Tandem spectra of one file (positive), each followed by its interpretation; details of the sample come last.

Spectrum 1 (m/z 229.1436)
79.0545:3[C6H7+] 81.0701:4[C6H9+] 83.0494:1 83.0857:8[C6H11+] 91.0544:1 93.0700:3[C7H9+] 95.0854:1[C7H11+] 97.1013:25[C7H13+] 99.0440:2[C5H7O2+] 105.0701:1 107.0856:9[C8H11+] 109.0649:1 109.1013:2[C8H13+] 111.0806:1[C7H11O+] 117.0700:1 119.0857:1 121.1014:1 125.0962:25[C8H13O+] 135.0805:4[C9H11O+ (loss of C3H10O3)] 151.1122:1 153.0910:3[C9H13O2+ (loss of C3H8O2)] 155.0858:1 157.1016:1 157.1222:1 169.1013:1 169.1224:1 171.1016:1[C9H15O3+ (loss of C3H6O)] 173.0961:1 179.1066:1 183.1167:1 187.1121:1 197.1174:3[C11H17O3+ (loss of CH4O)] 201.1277:1 203.1278:2[C10H19O4+ (loss of C2H2)] 211.1133:1 229.1436:100[precursor]
Ion formula C12H21O4+; adduct and structure open. Eluted at 7.8 min.

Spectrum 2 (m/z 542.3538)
89.0598:11[C4H9O2+] 93.0699:1 95.0856:1 97.0649:2 107.0855:2 133.0860:7 135.1169:6[C10H15+] 153.1275:3 177.1123:1 217.1436:1 225.1485:2 243.1593:100[C13H23O4+] 269.1749:1 287.1855:10[C15H27O5+] 331.2117:7 375.2382:3 419.2644:2 463.2908:1 507.3166:6[C25H47O10+ (loss of H2O + NH3)]
Likely formula C25H48O11 ([M+NH4]+, ion C25H52NO11+). Eluted at 7.8 min.
Structure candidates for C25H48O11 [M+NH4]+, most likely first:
0.16 O=C(O)CCCCCCCCCC(=O)OCCOCCOCCOCCOCCOCCOCCO (in silico)
0.84 other

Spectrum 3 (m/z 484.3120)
79.0545:2 81.0701:7[C6H9+] 83.0495:1 87.0442:3 89.0598:7[C4H9O2+] 93.0700:4 95.0856:3 97.0649:3 97.1013:3 99.0442:3 103.0390:1 107.0856:1 109.1013:1 111.1170:1 117.0548:100[C5H9O3+] 117.0910:1 121.1013:7[C9H13+] 123.1170:2 125.0963:2 133.0860:4 135.0653:2 139.1119:16[C9H15O+] 143.1068:2 157.1225:2 161.0811:8[C7H13O4+] 177.1122:2 179.0920:1 183.1382:67[C11H19O2+] 201.1486:4 215.1278:1 227.1646:1 229.1438:24[C12H21O4+] 245.1752:4[C13H25O4+] 467.2846:1 484.3069:4[precursor]
Likely formula C22H42O10 ([M+NH4]+, ion C22H46NO10+). Eluted at 7.8 min.

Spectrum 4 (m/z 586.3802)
81.0701:1 87.0442:2 89.0598:17[C4H9O2+] 93.0700:1 95.0856:2 97.0649:2 107.0856:2 133.0860:10 135.1169:6[C10H15+] 153.1275:3 177.1123:2 181.1225:2 199.1330:1 215.1279:1 217.1436:2 225.1487:2 243.1594:100[C13H23O4+] 269.1749:1 287.1856:12[C15H27O5+] 331.1752:1 331.2114:8 375.2383:3 419.2644:2 463.2912:1 551.3428:5[C27H51O11+ (loss of H2O + NH3)]
Likely formula C27H52O12 ([M+NH4]+, ion C27H56NO12+). Eluted at 7.8 min.
Structure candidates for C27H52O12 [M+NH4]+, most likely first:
0.15 O=C(CCCCCCCCCC(=O)OCCOCCOCCOCCO)OCCOCCOCCOCCO (in silico)
0.85 other

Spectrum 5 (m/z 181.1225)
79.0544:1[C6H7+] 81.0700:2[C6H9+] 91.0541:1[C7H7+ (loss of C4H10O2)] 93.0699:4[C7H9+ (loss of C4H8O2)] 95.0855:5[C7H11+ (loss of C4H6O2)] 97.0648:1[C6H9O+ (loss of C5H8O)] 105.0699:1[C8H9+ (loss of C3H8O2)] 107.0855:10[C8H11+ (loss of C3H6O2)] 109.1012:1[C8H13+ (loss of C3H4O2)] 119.0856:1[C9H11+ (loss of C2H6O2)] 121.0649:1[C8H9O+ (loss of C3H8O)] 121.1012:7[C9H13+ (loss of C2H4O2)] 123.0804:2[C8H11O+ (loss of C3H6O)] 125.0598:2[C7H9O2+ (loss of C4H8)] 135.0812:1 135.1168:20[C10H15+ (loss of CH2O2)] 137.1325:1[C10H17+ (loss of CO2)] 139.0754:4[C8H11O2+ (loss of C3H6)] 145.1012:5[C11H13+ (loss of 2 H2O)] 153.1274:1[C10H17O+ (loss of CO)] 163.1118:17[C11H15O+ (loss of H2O)] 181.1223:100[precursor]
Level 2: Dihydroactinidiolide | C11H16O2 | [M+H]+ | CC1(C)CCCC2(C)OC(=O)C=C12. Eluted at 7.8 min.

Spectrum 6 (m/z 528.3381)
79.0544:2 81.0701:6[C6H9+] 83.0494:1 87.0442:3 89.0598:10[C4H9O2+] 93.0700:4 95.0856:3 97.0649:3 97.1012:4 99.0442:3 103.0756:2 107.0856:2 109.1013:1 111.1168:2 117.0548:100[C5H9O3+] 117.0911:2 121.1013:9[C9H13+] 123.1169:1 125.0964:4 131.0704:4 133.0860:6 135.0653:2 139.1119:15[C9H15O+] 143.1069:2 157.1225:3 161.0811:10[C7H13O4+] 177.1124:2 183.1382:54[C11H19O2+] 197.1176:2 201.1485:4 215.1281:4[C11H19O4+] 229.1438:67[C12H21O4+] 245.1750:5[C13H25O4+] 259.1540:1 435.2585:2 528.3386:6[precursor]
Likely formula C24H46O11 ([M+NH4]+, ion C24H50NO11+). Eluted at 7.8 min.

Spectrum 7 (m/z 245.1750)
79.0545:20[C6H7+] 81.0701:36[C6H9+] 83.0493:10[C5H7O+] 83.0857:3 85.0651:1 87.0442:3 89.0599:11[C4H9O2+] 91.0544:2 93.0700:56[C7H9+] 95.0491:1 95.0856:25[C7H11+] 97.0649:27[C6H9O+] 97.1013:21[C7H13+] 99.0442:26[C5H7O2+] 101.0599:2 107.0704:4[C4H11O3+] 107.0857:2 109.1013:1 111.1170:11[C8H15+] 113.0600:1 115.0754:2 119.0856:1 121.1013:75[C9H13+] 123.1171:1 125.0963:5[C8H13O+] 139.1119:92[C9H15O+] 157.1021:1 157.1224:5[C9H17O2+ (loss of C4H8O2)] 183.1382:100[C11H19O2+ (loss of C2H6O2)] 185.0965:1 185.1327:1 189.1126:4 199.1113:2 201.1486:12[C11H21O3+ (loss of C2H4O)] 227.1071:2 245.1752:74[precursor]
Ion formula C13H25O4+; adduct and structure open. Eluted at 7.9 min.

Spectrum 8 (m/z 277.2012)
79.0545:9[C6H7+] 81.0701:25[C6H9+] 83.0493:6[C5H7O+] 87.0441:1 89.0598:20[C4H9O2+] 93.0700:26[C7H9+] 95.0856:14[C7H11+] 97.0648:17[C6H9O+] 97.1012:12[C7H13+] 99.0441:6[C5H7O2+] 101.0597:1 107.0703:14[C4H11O3+] 111.1169:11[C8H15+] 115.0756:1 121.1012:50[C9H13+] 139.1118:100[C9H15O+] 157.1224:6[C9H17O2+] 171.1380:5[C10H19O2+] 183.1381:64[C11H19O2+ (loss of C3H10O3)] 201.1485:7[C11H21O3+ (loss of C3H8O2)] 245.1750:91[C13H25O4+ (loss of CH4O)] 277.2032:1[precursor]
Likely formula C14H28O5 ([M+H]+, ion C14H29O5+). Class: Fatty Acyls. Eluted at 7.9 min.

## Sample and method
Source given for the study: environmental samples
Acquired on: Q Exactive
Sample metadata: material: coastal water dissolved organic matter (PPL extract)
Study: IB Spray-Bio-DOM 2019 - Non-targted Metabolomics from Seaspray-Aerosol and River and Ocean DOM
